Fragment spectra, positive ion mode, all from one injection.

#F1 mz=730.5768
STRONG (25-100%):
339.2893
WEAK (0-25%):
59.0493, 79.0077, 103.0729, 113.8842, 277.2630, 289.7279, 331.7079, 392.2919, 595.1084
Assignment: Composition C41H81NO7P+; not identified further. Likely class: Glycerophospholipids. (p = 0.99).
Annotated peaks: 59.0493 = C3H7O+ | 339.2893 = C21H39O3+ | 392.2919 = C20H43NO4P+

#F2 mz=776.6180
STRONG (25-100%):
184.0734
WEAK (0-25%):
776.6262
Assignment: Level 3: PC 35:0 | C43H86NO8P | [M+H]+.
Annotated peaks: 184.0734 = C5H15NO4P+ | 776.6262 = precursor

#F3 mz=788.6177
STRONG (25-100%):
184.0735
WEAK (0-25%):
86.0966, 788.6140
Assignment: Likely formula C44H86NO8P ([M+H]+, ion C44H87NO8P+). Likely class: Glycerophospholipids. (p = 0.99).
Annotated peaks: 184.0735 = C5H15NO4P+ | 788.6140 = precursor

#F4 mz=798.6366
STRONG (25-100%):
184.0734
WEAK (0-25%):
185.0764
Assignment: ether phosphatidylcholine; PC O-38:3; C46H88NO7P; [M+H]+.
Annotated peaks: 184.0734 = C5H15NO4P+

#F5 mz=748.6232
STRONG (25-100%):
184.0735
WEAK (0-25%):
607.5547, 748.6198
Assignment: [M+H]+ of PC O-34:0, C42H86NO7P. (p = 1.00).
Annotated peaks: 184.0735 = C5H15NO4P+ | 748.6198 = precursor

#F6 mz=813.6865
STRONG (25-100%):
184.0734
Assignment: Lipid: SM 42:2;O2 (C47H93N2O6P, [M+H]+).
Annotated peaks: 184.0734 = C5H15NO4P+

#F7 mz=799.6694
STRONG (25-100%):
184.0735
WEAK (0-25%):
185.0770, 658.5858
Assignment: [M+H]+ of SM 41:2;O2, C46H91N2O6P. (p = 0.99).
Annotated peaks: 184.0735 = C5H15NO4P+

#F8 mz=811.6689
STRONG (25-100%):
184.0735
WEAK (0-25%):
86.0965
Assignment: Likely formula C47H91N2O6P ([M+H]+, ion C47H92N2O6P+). Likely class: Sphingolipids. (p = 0.91).
Annotated peaks: 184.0735 = C5H15NO4P+

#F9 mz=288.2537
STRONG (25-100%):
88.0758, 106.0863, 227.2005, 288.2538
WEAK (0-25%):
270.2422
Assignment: C16H33NO3, seen as [M+H]+. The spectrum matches Lauryl diethanolamide, CCCCCCCCCCCC(=O)N(CCO)CCO (MSI level 2). Branching and double-bond position are not determined by this spectrum.
Annotated peaks: 88.0758 = C4H10NO+ | 106.0863 = C4H12NO2+ | 227.2005 = C14H27O2+ | 270.2422 = C16H32NO2+ | 288.2538 = precursor

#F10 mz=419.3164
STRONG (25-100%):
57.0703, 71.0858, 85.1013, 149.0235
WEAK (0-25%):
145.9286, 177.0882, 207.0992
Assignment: Best formula C26H42O4 as [M+H]+; not identified further.
Annotated peaks: 57.0703 = C4H9+ | 71.0858 = C5H11+ | 85.1013 = C6H13+ | 149.0235 = C8H5O3+

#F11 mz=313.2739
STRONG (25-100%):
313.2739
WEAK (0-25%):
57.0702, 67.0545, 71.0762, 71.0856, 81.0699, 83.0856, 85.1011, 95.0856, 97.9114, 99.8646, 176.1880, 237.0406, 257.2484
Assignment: Composition C19H37O3+; not identified further. Likely class: Glycerolipids. Possibly formed in the source. (p = 1.00).
Annotated peaks: 57.0702 = C4H9+ | 67.0545 = C5H7+ | 71.0856 = C5H11+ | 81.0699 = C6H9+ | 83.0856 = C6H11+ | 85.1011 = C6H13+ | 95.0856 = C7H11+ | 257.2484 = C16H33O2+ | 313.2739 = precursor

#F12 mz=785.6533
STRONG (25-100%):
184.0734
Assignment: SM 40:2;O2, C45H89N2O6P, [M+H]+; sphingomyelin by its class-specific fragments.
Annotated peaks: 184.0734 = C5H15NO4P+

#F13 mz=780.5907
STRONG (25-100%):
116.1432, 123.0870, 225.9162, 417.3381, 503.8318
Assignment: Composition C45H83NO7P+; not identified further. (p = 0.94).
Annotated peaks: 116.1432 = C7H18N+ | 417.3381 = C27H45O3+

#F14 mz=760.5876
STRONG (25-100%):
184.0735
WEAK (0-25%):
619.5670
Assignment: Composition C42H83NO8P+; not identified further. Likely class: Glycerophospholipids. (p = 1.00).
Annotated peaks: 184.0735 = C5H15NO4P+ | 619.5670 = C40H75O4+

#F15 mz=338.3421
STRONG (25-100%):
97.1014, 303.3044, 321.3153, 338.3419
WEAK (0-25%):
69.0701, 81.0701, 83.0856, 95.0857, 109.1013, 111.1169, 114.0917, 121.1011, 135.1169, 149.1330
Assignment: FA 22:1 amide, C22H43NO, [M+H]+ (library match).
Annotated peaks: 69.0701 = C5H9+ | 81.0701 = C6H9+ | 83.0856 = C6H11+ | 95.0857 = C7H11+ | 97.1014 = C7H13+ | 109.1013 = C8H13+ | 111.1169 = C8H15+ | 114.0917 = C6H12NO+ | 121.1011 = C9H13+ | 135.1169 = C10H15+ | 149.1330 = C11H17+ | 303.3044 = C22H39+ | 321.3153 = C22H41O+ | 338.3419 = precursor

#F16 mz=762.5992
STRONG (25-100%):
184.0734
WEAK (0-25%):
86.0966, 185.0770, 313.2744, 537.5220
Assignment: Lipid: PC 34:0 (C42H84NO8P, [M+H]+).
Annotated peaks: 184.0734 = C5H15NO4P+ | 313.2744 = C19H37O3+

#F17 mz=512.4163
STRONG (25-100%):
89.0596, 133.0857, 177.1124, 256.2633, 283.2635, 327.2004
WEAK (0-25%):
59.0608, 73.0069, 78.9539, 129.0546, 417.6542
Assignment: Composition C26H58NO8+; not identified further. (p = 0.99).
Annotated peaks: 89.0596 = C4H9O2+ | 129.0546 = C6H9O3+ | 133.0857 = C6H13O3+ | 177.1124 = C8H17O4+ | 256.2633 = C16H34NO+ | 327.2004 = C14H31O8+

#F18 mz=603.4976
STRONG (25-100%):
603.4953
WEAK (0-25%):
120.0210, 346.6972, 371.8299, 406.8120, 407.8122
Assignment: No confident match or formula.

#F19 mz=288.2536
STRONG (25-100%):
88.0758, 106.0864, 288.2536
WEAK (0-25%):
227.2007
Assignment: Neutral formula C16H33NO3 ([M+H]+); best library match Lauryl diethanolamide, SMILES CCCCCCCCCCCC(=O)N(CCO)CCO. Branching and double-bond position are not determined by this spectrum.
Annotated peaks: 88.0758 = C4H10NO+ | 106.0864 = C4H12NO2+ | 227.2007 = C14H27O2+ | 288.2536 = precursor

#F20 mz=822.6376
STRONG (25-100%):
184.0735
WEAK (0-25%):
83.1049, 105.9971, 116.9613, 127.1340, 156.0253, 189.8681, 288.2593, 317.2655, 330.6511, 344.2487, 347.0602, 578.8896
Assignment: Level 3: PC O-40:5 | C48H88NO7P | [M+H]+.
Annotated peaks: 184.0735 = C5H15NO4P+

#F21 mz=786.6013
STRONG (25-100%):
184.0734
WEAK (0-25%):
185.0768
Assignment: Composition C44H85NO8P+; not identified further. (p = 1.00).
Annotated peaks: 184.0734 = C5H15NO4P+

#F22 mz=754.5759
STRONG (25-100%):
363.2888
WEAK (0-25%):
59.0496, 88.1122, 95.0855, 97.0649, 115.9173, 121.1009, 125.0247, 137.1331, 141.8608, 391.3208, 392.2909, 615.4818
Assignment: Composition C43H81NO7P+; not identified further. (p = 1.00).
Annotated peaks: 59.0496 = C3H7O+ | 88.1122 = C5H14N+ | 95.0855 = C7H11+ | 97.0649 = C6H9O+ | 121.1009 = C9H13+ | 137.1331 = C10H17+ | 363.2888 = C23H39O3+ | 391.3208 = C25H43O3+ | 392.2909 = C24H40O4+•

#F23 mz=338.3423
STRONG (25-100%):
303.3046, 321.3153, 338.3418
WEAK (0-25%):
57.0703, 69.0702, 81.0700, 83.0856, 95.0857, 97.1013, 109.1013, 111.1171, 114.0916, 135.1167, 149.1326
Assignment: FA 22:1 amide, C22H43NO, [M+H]+ (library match).
Annotated peaks: 57.0703 = C4H9+ | 69.0702 = C5H9+ | 81.0700 = C6H9+ | 83.0856 = C6H11+ | 95.0857 = C7H11+ | 97.1013 = C7H13+ | 109.1013 = C8H13+ | 111.1171 = C8H15+ | 114.0916 = C6H12NO+ | 135.1167 = C10H15+ | 149.1326 = C11H17+ | 303.3046 = C22H39+ | 321.3153 = C22H41O+ | 338.3418 = precursor

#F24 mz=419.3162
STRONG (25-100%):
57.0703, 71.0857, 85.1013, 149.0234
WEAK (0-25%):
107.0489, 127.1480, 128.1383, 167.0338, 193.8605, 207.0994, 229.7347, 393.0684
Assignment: Precursor ion composition C26H43O4+; no structure assigned.
Annotated peaks: 57.0703 = C4H9+ | 71.0857 = C5H11+ | 85.1013 = C6H13+ | 149.0234 = C8H5O3+

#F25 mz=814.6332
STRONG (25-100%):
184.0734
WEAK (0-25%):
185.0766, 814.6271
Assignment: Likely formula C46H88NO8P ([M+H]+, ion C46H89NO8P+). (p = 0.96).
Annotated peaks: 184.0734 = C5H15NO4P+ | 814.6271 = precursor

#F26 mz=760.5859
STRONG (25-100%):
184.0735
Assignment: Level 3: PC 34:1 | C42H82NO8P | [M+H]+.
Annotated peaks: 184.0735 = C5H15NO4P+

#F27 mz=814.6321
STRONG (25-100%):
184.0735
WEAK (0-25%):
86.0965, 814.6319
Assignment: [M+H]+ of PC 38:2, C46H88NO8P. (p = 0.96).
Annotated peaks: 184.0735 = C5H15NO4P+ | 814.6319 = precursor

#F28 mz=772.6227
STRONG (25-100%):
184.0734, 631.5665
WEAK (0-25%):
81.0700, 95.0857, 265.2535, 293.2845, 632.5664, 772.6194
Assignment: Lipid: PC O-36:2 (C44H86NO7P, [M+H]+). Only the total of carbons and double bonds is known.
Annotated peaks: 95.0857 = C7H11+ | 184.0734 = C5H15NO4P+ | 631.5665 = C41H75O4+ | 772.6194 = precursor

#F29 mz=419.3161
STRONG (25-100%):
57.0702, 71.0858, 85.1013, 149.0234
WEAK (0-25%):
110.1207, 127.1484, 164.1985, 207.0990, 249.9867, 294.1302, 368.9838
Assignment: Level 4: C26H42O4 | [M+H]+.
Annotated peaks: 57.0702 = C4H9+ | 71.0858 = C5H11+ | 85.1013 = C6H13+ | 127.1484 = C9H19+ | 149.0234 = C8H5O3+

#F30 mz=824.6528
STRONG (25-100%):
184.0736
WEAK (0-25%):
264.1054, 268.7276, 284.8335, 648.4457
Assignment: ether phosphatidylcholine; PC O-40:4; C48H90NO7P; [M+H]+.
Annotated peaks: 184.0736 = C5H15NO4P+

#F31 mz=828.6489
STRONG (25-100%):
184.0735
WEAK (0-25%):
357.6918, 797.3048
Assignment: Composition C47H91NO8P+; not identified further. Likely class: Glycerophospholipids. (p = 0.93).
Annotated peaks: 184.0735 = C5H15NO4P+

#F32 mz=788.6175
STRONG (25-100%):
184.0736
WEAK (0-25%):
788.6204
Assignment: Likely formula C44H86NO8P ([M+H]+, ion C44H87NO8P+). (p = 0.99).
Annotated peaks: 184.0736 = C5H15NO4P+ | 788.6204 = precursor

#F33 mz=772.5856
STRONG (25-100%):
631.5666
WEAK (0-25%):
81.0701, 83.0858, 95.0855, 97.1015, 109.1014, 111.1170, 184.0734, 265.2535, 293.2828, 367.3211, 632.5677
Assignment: Composition C43H83NO8P+; not identified further. (p = 1.00).
Annotated peaks: 95.0855 = C7H11+ | 184.0734 = C5H15NO4P+ | 631.5666 = C41H75O4+

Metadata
Source: Homo sapiens
Instrument: Thermo Q Exactive Orbitrap
Preparation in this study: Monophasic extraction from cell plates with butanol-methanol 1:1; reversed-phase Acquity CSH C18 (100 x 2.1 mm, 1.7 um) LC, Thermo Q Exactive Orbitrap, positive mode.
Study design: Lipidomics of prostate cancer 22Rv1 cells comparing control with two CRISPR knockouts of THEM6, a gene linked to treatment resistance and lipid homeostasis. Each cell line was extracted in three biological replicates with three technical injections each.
Strain: 22Rv1
Genotype: THEM6 knockout 1 (CRISPR)
Material: prostate cancer cells
Extract: butanol-methanol 1:1
Project: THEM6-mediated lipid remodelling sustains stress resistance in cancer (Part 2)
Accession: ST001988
